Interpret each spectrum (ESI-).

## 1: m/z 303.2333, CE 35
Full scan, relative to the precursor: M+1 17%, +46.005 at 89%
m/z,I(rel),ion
76.107,17,
95.868,19,
96.133,17,
104.917,16,
107.103,16,
136.869,17,
205.195,43,C15H25- (loss of C5H6O2)
230.248,21,
257.211,32,
259.242,145,C19H31- (loss of CO2)
303.232,1000,C20H31O2- (precursor)
Result: Composition C20H31O2-; not identified further. Observed at 671 s.

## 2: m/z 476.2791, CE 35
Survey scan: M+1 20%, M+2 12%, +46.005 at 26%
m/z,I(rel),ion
78.958,39,
140.011,29,
152.995,12,
196.037,77,C5H11NO5P-
214.048,70,C5H13NO6P-
279.232,1000,C18H31O2-
476.276,305,C23H43NO7P- (precursor)
Result: lysophosphatidylethanolamine; LPE 18:2; C23H44NO7P; [M-H]-. Double-bond position and branching are not determined. Observed at 672 s.

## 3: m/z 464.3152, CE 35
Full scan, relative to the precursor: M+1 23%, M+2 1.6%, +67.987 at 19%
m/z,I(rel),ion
78.958,341,O3P-
122.000,21,C2H5NO3P-
134.985,6,
140.011,217,C2H7NO4P-
148.812,5,
152.995,28,C3H6O5P-
162.185,5,
166.027,9,
196.037,339,C5H11NO5P-
214.048,27,C5H13NO6P-
265.253,17,C18H33O-
267.232,243,C17H31O2-
267.268,235,C18H35O-
396.229,7,
403.260,39,C21H40O5P- (loss of C2H7NO)
420.354,9,
464.312,1000,C23H47NO6P- (precursor)
Result: Composition C23H47NO6P-; not identified further. Likely class: Glycerophospholipids. Observed at 672 s.

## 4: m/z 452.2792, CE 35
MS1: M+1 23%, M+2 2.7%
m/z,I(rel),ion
78.959,40,
140.011,28,
196.037,83,C5H11NO5P-
214.048,16,
255.232,1000,C16H31O2-
452.277,311,C21H43NO7P- (precursor)
Result: LPE 16:0, C21H44NO7P, [M-H]-; lysophosphatidylethanolamine by its class-specific fragments. Observed at 672 s.

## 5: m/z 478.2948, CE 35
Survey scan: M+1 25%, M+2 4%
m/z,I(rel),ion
78.959,33,
140.011,26,
196.037,60,C5H11NO5P-
214.048,19,
281.248,1000,C18H33O2-
478.293,262,C23H45NO7P- (precursor)
Result: lysophosphatidylethanolamine; LPE 18:1; C23H46NO7P; [M-H]-. Observed at 672 s.

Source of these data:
Species: Homo sapiens
MS platform: Thermo Fusion Tribrid Orbitrap
Material: colon biopsy
Clinical group: non-IBD control
Treatment: none (non-IBD control)
Run details: chromatography: Reversed phase; ACQUITY UPLC CSH C18 (100 x 1 mm, 1.7 um); factor: Control; sample source: Biopsy
Study: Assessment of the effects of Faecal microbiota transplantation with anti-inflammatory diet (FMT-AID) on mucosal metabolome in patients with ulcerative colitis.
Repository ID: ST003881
